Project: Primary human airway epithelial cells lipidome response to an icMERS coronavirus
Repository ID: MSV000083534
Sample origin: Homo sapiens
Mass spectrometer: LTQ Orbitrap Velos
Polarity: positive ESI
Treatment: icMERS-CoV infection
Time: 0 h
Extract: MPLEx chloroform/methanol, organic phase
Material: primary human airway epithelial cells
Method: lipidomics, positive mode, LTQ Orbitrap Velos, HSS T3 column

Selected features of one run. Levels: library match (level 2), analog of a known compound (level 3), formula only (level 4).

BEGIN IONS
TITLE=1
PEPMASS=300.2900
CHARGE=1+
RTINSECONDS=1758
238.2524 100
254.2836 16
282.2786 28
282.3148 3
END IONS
Likely formula C18H37NO2 ([M+H]+, ion C18H38NO2+).
Annotated peaks: m/z 238.2524 C16H32N+ (loss of C2H6O2); m/z 254.2836 C17H36N+ (loss of CH2O2); m/z 282.2786 C18H36NO+ (loss of H2O)

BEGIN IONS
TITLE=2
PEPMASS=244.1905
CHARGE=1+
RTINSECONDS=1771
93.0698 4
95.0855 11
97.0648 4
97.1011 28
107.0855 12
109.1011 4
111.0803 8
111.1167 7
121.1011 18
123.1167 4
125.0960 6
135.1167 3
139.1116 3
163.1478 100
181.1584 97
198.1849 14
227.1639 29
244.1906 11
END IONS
The ion is C13H26NO3+.
Annotated peaks: m/z 93.0698 C7H9+ (loss of C6H17NO3); m/z 95.0855 C7H11+ (loss of C6H15NO3); m/z 97.0648 C6H9O+ (loss of C7H17NO2); m/z 97.1011 C7H13+ (loss of C6H13NO3); m/z 107.0855 C8H11+ (loss of C5H15NO3); m/z 111.0803 C7H11O+ (loss of C6H15NO2); m/z 111.1167 C8H15+ (loss of C5H11NO3); m/z 121.1011 C9H13+ (loss of C4H13NO3); m/z 123.1167 C9H15+ (loss of C4H11NO3); m/z 125.0960 C8H13O+ (loss of C5H13NO2); m/z 163.1478 C12H19+ (loss of CH7NO3); m/z 181.1584 C12H21O+ (loss of CH5NO2); m/z 198.1849 C12H24NO+ (loss of CH2O2); m/z 227.1639 C13H23O3+ (loss of NH3); m/z 244.1906 precursor

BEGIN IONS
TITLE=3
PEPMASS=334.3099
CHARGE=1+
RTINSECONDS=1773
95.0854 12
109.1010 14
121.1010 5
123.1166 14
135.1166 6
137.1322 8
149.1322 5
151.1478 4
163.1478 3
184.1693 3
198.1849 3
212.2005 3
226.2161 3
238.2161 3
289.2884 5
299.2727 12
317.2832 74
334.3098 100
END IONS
The ion is C22H40NO+.
Annotated peaks: m/z 95.0854 C7H11+; m/z 109.1010 C8H13+; m/z 121.1010 C9H13+; m/z 123.1166 C9H15+; m/z 135.1166 C10H15+ (loss of C12H25NO); m/z 137.1322 C10H17+ (loss of C12H23NO); m/z 149.1322 C11H17+ (loss of C11H23NO); m/z 151.1478 C11H19+ (loss of C11H21NO); m/z 163.1478 C12H19+ (loss of C10H21NO); m/z 198.1849 C12H24NO+ (loss of C10H16); m/z 212.2005 C13H26NO+ (loss of C9H14); m/z 289.2884 C21H37+ (loss of CH3NO); m/z 299.2727 C22H35+ (loss of H2O + NH3); m/z 317.2832 C22H37O+ (loss of NH3); m/z 334.3098 precursor

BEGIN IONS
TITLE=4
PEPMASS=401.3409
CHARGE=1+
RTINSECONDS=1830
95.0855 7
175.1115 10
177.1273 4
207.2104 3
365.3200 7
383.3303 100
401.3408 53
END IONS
The ion is C27H45O2+. Class: Steroids and steroid derivatives.
Annotated peaks: m/z 95.0855 C7H11+; m/z 175.1115 C12H15O+; m/z 177.1273 C12H17O+; m/z 365.3200 C27H41+ (loss of 2 H2O); m/z 383.3303 C27H43O+ (loss of H2O); m/z 401.3408 precursor

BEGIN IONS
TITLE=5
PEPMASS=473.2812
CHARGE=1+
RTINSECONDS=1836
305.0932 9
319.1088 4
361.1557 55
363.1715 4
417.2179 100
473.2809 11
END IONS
Likely formula C28H41O4P ([M+H]+, ion C28H42O4P+). Class: Organic phosphoric acids and derivatives.
Chance of each structure for C28H41O4P [M+H]+: CC(C)(C)c1cc2c(c(C(C)(C)C)c1)OP(=O)(O)Oc1c-2cc(C(C)(C)C)cc1C(C)(C)C 0.49; CCCc1cc2c(c(C(C)(C)C)c1)OP(=O)(O)Oc1c(cc(CCC)cc1C(C)(C)C)CC2 0.03; not listed 0.48
Annotated peaks: m/z 305.0932 C16H18O4P+ (loss of C12H24); m/z 361.1557 C20H26O4P+ (loss of C8H16); m/z 417.2179 C24H34O4P+ (loss of C4H8); m/z 473.2809 precursor

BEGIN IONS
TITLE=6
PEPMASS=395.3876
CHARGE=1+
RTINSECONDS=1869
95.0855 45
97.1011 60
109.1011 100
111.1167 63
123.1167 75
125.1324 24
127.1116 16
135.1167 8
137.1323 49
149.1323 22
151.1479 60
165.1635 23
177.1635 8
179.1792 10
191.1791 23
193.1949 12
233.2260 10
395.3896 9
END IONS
Likely formula C26H50O2 ([M+H]+, ion C26H51O2+).
Annotated peaks: m/z 95.0855 C7H11+; m/z 97.1011 C7H13+; m/z 109.1011 C8H13+; m/z 111.1167 C8H15+; m/z 123.1167 C9H15+; m/z 125.1324 C9H17+; m/z 127.1116 C8H15O+; m/z 135.1167 C10H15+; m/z 137.1323 C10H17+; m/z 149.1323 C11H17+; m/z 151.1479 C11H19+; m/z 165.1635 C12H21+; m/z 177.1635 C13H21+; m/z 179.1792 C13H23+; m/z 191.1791 C14H23+; m/z 193.1949 C14H25+; m/z 395.3896 precursor

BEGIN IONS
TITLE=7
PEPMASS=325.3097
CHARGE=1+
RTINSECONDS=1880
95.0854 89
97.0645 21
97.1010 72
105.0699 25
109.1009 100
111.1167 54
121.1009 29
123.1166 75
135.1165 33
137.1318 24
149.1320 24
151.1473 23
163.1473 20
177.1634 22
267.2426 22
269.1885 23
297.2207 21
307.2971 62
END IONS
Likely formula C21H40O2 ([M+H]+, ion C21H41O2+).
Annotated peaks: m/z 95.0854 C7H11+; m/z 97.0645 C6H9O+; m/z 97.1010 C7H13+; m/z 105.0699 C8H9+; m/z 109.1009 C8H13+; m/z 111.1167 C8H15+; m/z 121.1009 C9H13+; m/z 123.1166 C9H15+; m/z 135.1165 C10H15+ (loss of C11H26O2); m/z 137.1318 C10H17+ (loss of C11H24O2); m/z 149.1320 C11H17+ (loss of C10H24O2); m/z 151.1473 C11H19+ (loss of C10H22O2); m/z 163.1473 C12H19+ (loss of C9H22O2); m/z 177.1634 C13H21+ (loss of C8H20O2)

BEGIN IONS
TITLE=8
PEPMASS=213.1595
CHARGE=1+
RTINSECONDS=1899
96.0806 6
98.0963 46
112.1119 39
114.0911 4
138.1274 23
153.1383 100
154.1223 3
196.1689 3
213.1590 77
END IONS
Likely formula C11H20N2O2 ([M+H]+, ion C11H21N2O2+).
Annotated peaks: m/z 96.0806 C6H10N+ (loss of C5H11NO2); m/z 98.0963 C6H12N+ (loss of C5H9NO2); m/z 112.1119 C7H14N+ (loss of C4H7NO2); m/z 138.1274 C9H16N+ (loss of C2H5NO2); m/z 153.1383 C9H17N2+ (loss of C2H4O2); m/z 213.1590 precursor

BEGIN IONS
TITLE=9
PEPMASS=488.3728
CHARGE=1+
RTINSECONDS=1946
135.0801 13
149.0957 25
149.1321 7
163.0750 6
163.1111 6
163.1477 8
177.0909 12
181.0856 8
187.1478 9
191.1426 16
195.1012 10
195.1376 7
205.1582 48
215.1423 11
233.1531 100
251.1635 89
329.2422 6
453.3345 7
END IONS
The ion is C30H50NO4+.
Annotated peaks: m/z 135.0801 C9H11O+; m/z 149.0957 C10H13O+; m/z 149.1321 C11H17+; m/z 163.0750 C10H11O2+; m/z 163.1111 C11H15O+; m/z 163.1477 C12H19+; m/z 177.0909 C11H13O2+; m/z 181.0856 C10H13O3+; m/z 187.1478 C14H19+; m/z 191.1426 C13H19O+; m/z 195.1012 C11H15O3+; m/z 195.1376 C12H19O2+; m/z 205.1582 C14H21O+; m/z 215.1423 C15H19O+; m/z 233.1531 C15H21O2+; m/z 251.1635 C15H23O3+; m/z 453.3345 C30H45O3+ (loss of H2O + NH3)

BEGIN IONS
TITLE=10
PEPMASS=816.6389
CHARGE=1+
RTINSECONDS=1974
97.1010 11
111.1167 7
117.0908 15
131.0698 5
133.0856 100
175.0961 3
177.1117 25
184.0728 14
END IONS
Likely formula C42H86O13 ([M+NH4]+, ion C42H90NO13+). Class: Organooxygen compounds.
Chance of each structure for C42H86O13 [M+NH4]+: CCCCCCCCCCCCCCCCCCOCCOCCOCCOCCOCCOCCOCCOCCOCCOCCOCCOCCO 0.49; not listed 0.51
Annotated peaks: m/z 97.1010 C7H13+; m/z 111.1167 C8H15+; m/z 117.0908 C6H13O2+; m/z 131.0698 C6H11O3+; m/z 133.0856 C6H13O3+; m/z 177.1117 C8H17O4+; m/z 184.0728 C9H12O4+•

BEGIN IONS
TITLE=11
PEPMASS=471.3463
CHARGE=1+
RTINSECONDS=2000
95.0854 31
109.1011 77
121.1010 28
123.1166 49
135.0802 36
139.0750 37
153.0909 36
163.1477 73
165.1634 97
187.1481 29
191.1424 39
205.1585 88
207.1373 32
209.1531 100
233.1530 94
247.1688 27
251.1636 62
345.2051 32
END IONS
The ion is C30H47O4+.
Annotated peaks: m/z 95.0854 C7H11+; m/z 109.1011 C8H13+; m/z 121.1010 C9H13+; m/z 123.1166 C9H15+; m/z 135.0802 C9H11O+; m/z 139.0750 C8H11O2+; m/z 153.0909 C9H13O2+; m/z 163.1477 C12H19+; m/z 165.1634 C12H21+; m/z 187.1481 C14H19+; m/z 191.1424 C13H19O+; m/z 205.1585 C14H21O+; m/z 207.1373 C13H19O2+; m/z 209.1531 C13H21O2+; m/z 233.1530 C15H21O2+; m/z 247.1688 C16H23O2+; m/z 251.1636 C15H23O3+; m/z 345.2051 C21H29O4+ (loss of C9H18)

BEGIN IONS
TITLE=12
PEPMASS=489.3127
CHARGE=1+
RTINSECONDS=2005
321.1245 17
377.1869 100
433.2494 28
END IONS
Likely formula C29H45O4P ([M+H]+, ion C29H46O4P+).
Chance of each structure for C29H45O4P [M+H]+: bis(2,4-ditert-butylphenyl) methyl phosphate, COP(=O)(Oc1ccc(C(C)(C)C)cc1C(C)(C)C)Oc1ccc(C(C)(C)C)cc1C(C)(C)C 0.33; not listed 0.67
Annotated peaks: m/z 321.1245 C17H22O4P+ (loss of C12H24); m/z 377.1869 C21H30O4P+ (loss of C8H16); m/z 433.2494 C25H38O4P+ (loss of C4H8)

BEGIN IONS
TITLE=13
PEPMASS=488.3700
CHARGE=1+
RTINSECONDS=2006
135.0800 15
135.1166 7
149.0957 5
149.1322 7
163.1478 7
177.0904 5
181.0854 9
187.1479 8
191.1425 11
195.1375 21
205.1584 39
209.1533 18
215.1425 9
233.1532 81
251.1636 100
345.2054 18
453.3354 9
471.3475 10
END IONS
Likely formula C30H46O4 ([M+NH4]+, ion C30H50NO4+).
Annotated peaks: m/z 135.0800 C9H11O+; m/z 135.1166 C10H15+; m/z 149.0957 C10H13O+; m/z 149.1322 C11H17+; m/z 163.1478 C12H19+; m/z 177.0904 C11H13O2+; m/z 181.0854 C10H13O3+; m/z 187.1479 C14H19+; m/z 191.1425 C13H19O+; m/z 195.1375 C12H19O2+; m/z 205.1584 C14H21O+; m/z 209.1533 C13H21O2+; m/z 215.1425 C15H19O+; m/z 233.1532 C15H21O2+; m/z 251.1636 C15H23O3+; m/z 345.2054 C21H29O4+ (loss of C9H21N); m/z 453.3354 C30H45O3+ (loss of H2O + NH3); m/z 471.3475 C30H47O4+ (loss of NH3)

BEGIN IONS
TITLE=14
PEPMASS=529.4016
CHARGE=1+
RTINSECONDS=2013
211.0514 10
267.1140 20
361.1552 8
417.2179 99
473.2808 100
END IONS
Not annotated.

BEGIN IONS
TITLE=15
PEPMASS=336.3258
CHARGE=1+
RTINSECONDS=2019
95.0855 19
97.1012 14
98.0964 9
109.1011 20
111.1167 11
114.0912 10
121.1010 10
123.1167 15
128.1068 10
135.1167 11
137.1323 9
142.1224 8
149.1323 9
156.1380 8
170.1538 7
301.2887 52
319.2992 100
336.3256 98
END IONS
The ion is C22H42NO+.
Annotated peaks: m/z 95.0855 C7H11+; m/z 97.1012 C7H13+; m/z 98.0964 C6H12N+; m/z 109.1011 C8H13+; m/z 111.1167 C8H15+; m/z 114.0912 C6H12NO+; m/z 121.1010 C9H13+; m/z 123.1167 C9H15+; m/z 128.1068 C7H14NO+; m/z 135.1167 C10H15+; m/z 137.1323 C10H17+ (loss of C12H25NO); m/z 142.1224 C8H16NO+ (loss of C14H26); m/z 149.1323 C11H17+ (loss of C11H25NO); m/z 156.1380 C9H18NO+ (loss of C13H24); m/z 170.1538 C10H20NO+ (loss of C12H22); m/z 301.2887 C22H37+ (loss of H2O + NH3); m/z 319.2992 C22H39O+ (loss of NH3); m/z 336.3256 precursor

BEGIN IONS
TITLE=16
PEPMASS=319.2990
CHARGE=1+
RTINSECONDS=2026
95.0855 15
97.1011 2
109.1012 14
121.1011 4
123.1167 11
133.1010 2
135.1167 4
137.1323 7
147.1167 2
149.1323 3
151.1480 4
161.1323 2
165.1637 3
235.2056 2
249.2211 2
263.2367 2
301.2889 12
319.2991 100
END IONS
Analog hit: FA 18:2 | [M+H-H2O]+ | delta +56.0626 | +C4H8. That gives C22H39O+. Suggests C4H8 more (longer chain). The link is tentative.
Annotated peaks: m/z 95.0855 C7H11+; m/z 97.1011 C7H13+; m/z 109.1012 C8H13+; m/z 121.1011 C9H13+ (loss of C13H26O); m/z 123.1167 C9H15+ (loss of C13H24O); m/z 133.1010 C10H13+ (loss of C12H26O); m/z 135.1167 C10H15+ (loss of C12H24O); m/z 137.1323 C10H17+ (loss of C12H22O); m/z 147.1167 C11H15+ (loss of C11H24O); m/z 149.1323 C11H17+ (loss of C11H22O); m/z 151.1480 C11H19+ (loss of C11H20O); m/z 161.1323 C12H17+ (loss of C10H22O); m/z 165.1637 C12H21+ (loss of C10H18O); m/z 235.2056 C16H27O+ (loss of C6H12); m/z 263.2367 C18H31O+ (loss of C4H8); m/z 301.2889 C22H37+ (loss of H2O); m/z 319.2991 precursor

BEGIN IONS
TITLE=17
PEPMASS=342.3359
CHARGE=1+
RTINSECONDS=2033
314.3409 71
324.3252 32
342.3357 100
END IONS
Likely formula C21H43NO2 ([M+H]+, ion C21H44NO2+).
Annotated peaks: m/z 314.3409 C20H44NO+ (loss of CO); m/z 324.3252 C21H42NO+ (loss of H2O); m/z 342.3357 precursor

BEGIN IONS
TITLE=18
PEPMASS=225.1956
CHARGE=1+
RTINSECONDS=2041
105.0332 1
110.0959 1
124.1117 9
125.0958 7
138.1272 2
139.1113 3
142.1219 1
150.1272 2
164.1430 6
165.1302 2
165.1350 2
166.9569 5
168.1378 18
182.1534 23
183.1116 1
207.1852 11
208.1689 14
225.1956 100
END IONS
Likely formula C13H24N2O ([M+H]+, ion C13H25N2O+).
Annotated peaks: m/z 105.0332 C7H5O+ (loss of C6H20N2); m/z 110.0959 C7H12N+ (loss of C6H13NO); m/z 124.1117 C8H14N+ (loss of C5H11NO); m/z 125.0958 C8H13O+ (loss of C5H12N2); m/z 138.1272 C9H16N+ (loss of C4H9NO); m/z 139.1113 C9H15O+ (loss of C4H10N2); m/z 142.1219 C8H16NO+ (loss of C5H9N); m/z 150.1272 C10H16N+ (loss of C3H9NO); m/z 164.1430 C11H18N+ (loss of C2H7NO); m/z 168.1378 C10H18NO+ (loss of C3H7N); m/z 182.1534 C11H20NO+ (loss of C2H5N); m/z 207.1852 C13H23N2+ (loss of H2O); m/z 208.1689 C13H22NO+ (loss of NH3); m/z 225.1956 precursor

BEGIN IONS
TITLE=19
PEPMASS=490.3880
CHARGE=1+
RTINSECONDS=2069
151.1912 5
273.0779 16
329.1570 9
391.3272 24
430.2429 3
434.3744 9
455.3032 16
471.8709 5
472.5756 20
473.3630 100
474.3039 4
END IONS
The ion is C30H52NO4+.
Annotated peaks: m/z 473.3630 C30H49O4+ (loss of NH3)

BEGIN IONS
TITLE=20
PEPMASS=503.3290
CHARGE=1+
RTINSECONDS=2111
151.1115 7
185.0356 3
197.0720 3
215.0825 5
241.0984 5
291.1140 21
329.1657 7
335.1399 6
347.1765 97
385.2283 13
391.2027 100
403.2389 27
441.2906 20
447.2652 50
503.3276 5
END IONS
Likely formula C30H47O4P ([M+H]+, ion C30H48O4P+). Class: Benzene and substituted derivatives.
Chance of each structure for C30H47O4P [M+H]+: bis(2,4-ditert-butylphenyl) 2-hydroxyethyl phosphite, CC(C)(C)c1ccc(OP(OCCO)Oc2ccc(C(C)(C)C)cc2C(C)(C)C)c(C(C)(C)C)c1 0.42; not listed 0.58
Annotated peaks: m/z 151.1115 C10H15O+; m/z 215.0825 C10H16O3P+; m/z 241.0984 C12H18O3P+; m/z 291.1140 C16H20O3P+; m/z 335.1399 C18H24O4P+ (loss of C12H24); m/z 347.1765 C20H28O3P+ (loss of C10H20O); m/z 391.2027 C22H32O4P+ (loss of C8H16); m/z 403.2389 C24H36O3P+ (loss of C6H12O); m/z 447.2652 C26H40O4P+ (loss of C4H8); m/z 503.3276 precursor

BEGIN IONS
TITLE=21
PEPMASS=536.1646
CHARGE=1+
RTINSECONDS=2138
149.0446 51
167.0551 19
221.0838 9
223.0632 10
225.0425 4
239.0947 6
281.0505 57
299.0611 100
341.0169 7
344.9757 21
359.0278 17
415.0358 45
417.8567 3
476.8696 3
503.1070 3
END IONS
No confident match or formula.

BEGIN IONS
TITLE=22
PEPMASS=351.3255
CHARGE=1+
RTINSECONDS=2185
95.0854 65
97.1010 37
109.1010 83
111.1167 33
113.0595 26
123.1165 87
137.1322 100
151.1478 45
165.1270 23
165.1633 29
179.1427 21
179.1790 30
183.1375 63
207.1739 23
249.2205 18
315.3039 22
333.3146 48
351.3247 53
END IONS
The ion is C23H43O2+.
Annotated peaks: m/z 95.0854 C7H11+; m/z 97.1010 C7H13+; m/z 109.1010 C8H13+; m/z 111.1167 C8H15+; m/z 113.0595 C6H9O2+; m/z 123.1165 C9H15+; m/z 137.1322 C10H17+; m/z 151.1478 C11H19+; m/z 165.1270 C11H17O+ (loss of C12H26O); m/z 165.1633 C12H21+ (loss of C11H22O2); m/z 179.1427 C12H19O+ (loss of C11H24O); m/z 179.1790 C13H23+ (loss of C10H20O2); m/z 183.1375 C11H19O2+ (loss of C12H24); m/z 207.1739 C14H23O+ (loss of C9H20O); m/z 249.2205 C17H29O+ (loss of C6H14O); m/z 315.3039 C23H39+ (loss of 2 H2O); m/z 333.3146 C23H41O+ (loss of H2O); m/z 351.3247 precursor

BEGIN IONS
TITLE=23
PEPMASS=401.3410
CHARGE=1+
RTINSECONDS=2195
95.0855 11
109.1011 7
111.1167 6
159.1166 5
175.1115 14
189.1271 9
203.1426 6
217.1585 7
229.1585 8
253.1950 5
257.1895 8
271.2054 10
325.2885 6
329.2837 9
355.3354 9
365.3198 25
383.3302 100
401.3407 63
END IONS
The ion is C27H45O2+.
Annotated peaks: m/z 95.0855 C7H11+; m/z 109.1011 C8H13+; m/z 111.1167 C8H15+; m/z 159.1166 C12H15+; m/z 175.1115 C12H15O+; m/z 189.1271 C13H17O+; m/z 203.1426 C14H19O+ (loss of C13H26O); m/z 217.1585 C15H21O+ (loss of C12H24O); m/z 229.1585 C16H21O+ (loss of C11H24O); m/z 257.1895 C18H25O+ (loss of C9H20O); m/z 271.2054 C19H27O+ (loss of C8H18O); m/z 325.2885 C24H37+ (loss of C3H8O2); m/z 329.2837 C23H37O+ (loss of C4H8O); m/z 355.3354 C26H43+ (loss of CH2O2); m/z 365.3198 C27H41+ (loss of 2 H2O); m/z 383.3302 C27H43O+ (loss of H2O); m/z 401.3407 precursor

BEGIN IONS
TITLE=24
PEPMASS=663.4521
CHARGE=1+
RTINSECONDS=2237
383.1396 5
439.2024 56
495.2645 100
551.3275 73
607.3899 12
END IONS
C42H63O4P, seen as [M+H]+. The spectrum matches Tris(2,4-di-tert-butylphenyl)phosphate, CC(C)(C)c1ccc(OP(=O)(Oc2ccc(C(C)(C)C)cc2C(C)(C)C)Oc2ccc(C(C)(C)C)cc2C(C)(C)C)c(C(C)(C)C)c1 (MSI level 2).
Annotated peaks: m/z 383.1396 C22H24O4P+; m/z 439.2024 C26H32O4P+; m/z 495.2645 C30H40O4P+ (loss of C12H24); m/z 551.3275 C34H48O4P+ (loss of C8H16); m/z 607.3899 C38H56O4P+ (loss of C4H8)

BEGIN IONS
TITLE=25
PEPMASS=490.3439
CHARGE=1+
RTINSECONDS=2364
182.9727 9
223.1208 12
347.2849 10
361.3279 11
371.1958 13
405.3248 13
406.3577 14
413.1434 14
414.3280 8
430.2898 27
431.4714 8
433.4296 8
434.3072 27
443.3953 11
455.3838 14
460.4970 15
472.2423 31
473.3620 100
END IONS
Not annotated.

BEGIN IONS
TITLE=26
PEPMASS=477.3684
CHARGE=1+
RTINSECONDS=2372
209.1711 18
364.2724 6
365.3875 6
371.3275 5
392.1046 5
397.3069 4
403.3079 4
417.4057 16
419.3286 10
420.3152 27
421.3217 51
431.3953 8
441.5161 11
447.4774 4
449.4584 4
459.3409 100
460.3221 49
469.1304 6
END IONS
Unknown.

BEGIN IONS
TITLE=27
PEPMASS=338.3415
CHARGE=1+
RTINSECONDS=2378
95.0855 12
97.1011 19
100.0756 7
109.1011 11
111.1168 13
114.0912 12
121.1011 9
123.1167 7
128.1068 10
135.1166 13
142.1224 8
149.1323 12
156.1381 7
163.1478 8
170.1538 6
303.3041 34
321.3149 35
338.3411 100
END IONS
Likely formula C22H43NO ([M+H]+, ion C22H44NO+).
Annotated peaks: m/z 95.0855 C7H11+; m/z 97.1011 C7H13+; m/z 100.0756 C5H10NO+; m/z 109.1011 C8H13+; m/z 111.1168 C8H15+; m/z 114.0912 C6H12NO+; m/z 121.1011 C9H13+; m/z 123.1167 C9H15+; m/z 128.1068 C7H14NO+; m/z 135.1166 C10H15+; m/z 142.1224 C8H16NO+ (loss of C14H28); m/z 149.1323 C11H17+ (loss of C11H27NO); m/z 156.1381 C9H18NO+ (loss of C13H26); m/z 163.1478 C12H19+ (loss of C10H25NO); m/z 170.1538 C10H20NO+ (loss of C12H24); m/z 303.3041 C22H39+ (loss of H2O + NH3); m/z 321.3149 C22H41O+ (loss of NH3); m/z 338.3411 precursor

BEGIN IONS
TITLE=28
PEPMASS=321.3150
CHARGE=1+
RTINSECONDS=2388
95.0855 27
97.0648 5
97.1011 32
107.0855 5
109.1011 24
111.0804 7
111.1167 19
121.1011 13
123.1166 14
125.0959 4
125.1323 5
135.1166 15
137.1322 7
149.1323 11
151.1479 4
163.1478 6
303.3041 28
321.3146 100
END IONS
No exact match. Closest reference: Lactobacillic acid, CCCCCCC1CC1CCCCCCCCCC(=O)O ([M+H-H2O]+ 279.2682), shifted by +42.0470 (+C3H6). Ion formula C22H41O+.
Annotated peaks: m/z 95.0855 C7H11+; m/z 97.0648 C6H9O+; m/z 97.1011 C7H13+; m/z 107.0855 C8H11+; m/z 109.1011 C8H13+; m/z 111.0804 C7H11O+; m/z 111.1167 C8H15+; m/z 121.1011 C9H13+; m/z 123.1166 C9H15+ (loss of C13H26O); m/z 125.0959 C8H13O+ (loss of C14H28); m/z 125.1323 C9H17+ (loss of C13H24O); m/z 135.1166 C10H15+ (loss of C12H26O); m/z 137.1322 C10H17+ (loss of C12H24O); m/z 149.1323 C11H17+ (loss of C11H24O); m/z 151.1479 C11H19+ (loss of C11H22O); m/z 163.1478 C12H19+ (loss of C10H22O); m/z 303.3041 C22H39+ (loss of H2O); m/z 321.3146 precursor

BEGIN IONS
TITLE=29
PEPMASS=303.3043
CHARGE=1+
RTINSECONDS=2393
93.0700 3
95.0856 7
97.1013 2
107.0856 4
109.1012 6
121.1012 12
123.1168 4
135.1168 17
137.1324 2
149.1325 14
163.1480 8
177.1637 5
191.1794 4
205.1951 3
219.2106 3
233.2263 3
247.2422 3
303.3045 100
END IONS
The ion is C22H39+.
Chance of each structure for C22H38 [M+H]+: CCC=CCC=CCC=CCC=CCCCCCCCCC (in silico) 0.11; not listed 0.89
Annotated peaks: m/z 93.0700 C7H9+; m/z 95.0856 C7H11+; m/z 97.1013 C7H13+; m/z 107.0856 C8H11+ (loss of C14H28); m/z 109.1012 C8H13+ (loss of C14H26); m/z 121.1012 C9H13+ (loss of C13H26); m/z 123.1168 C9H15+ (loss of C13H24); m/z 135.1168 C10H15+ (loss of C12H24); m/z 137.1324 C10H17+ (loss of C12H22); m/z 149.1325 C11H17+ (loss of C11H22); m/z 163.1480 C12H19+ (loss of C10H20); m/z 177.1637 C13H21+ (loss of C9H18); m/z 191.1794 C14H23+ (loss of C8H16); m/z 205.1951 C15H25+ (loss of C7H14); m/z 219.2106 C16H27+ (loss of C6H12); m/z 233.2263 C17H29+ (loss of C5H10); m/z 247.2422 C18H31+ (loss of C4H8); m/z 303.3045 precursor
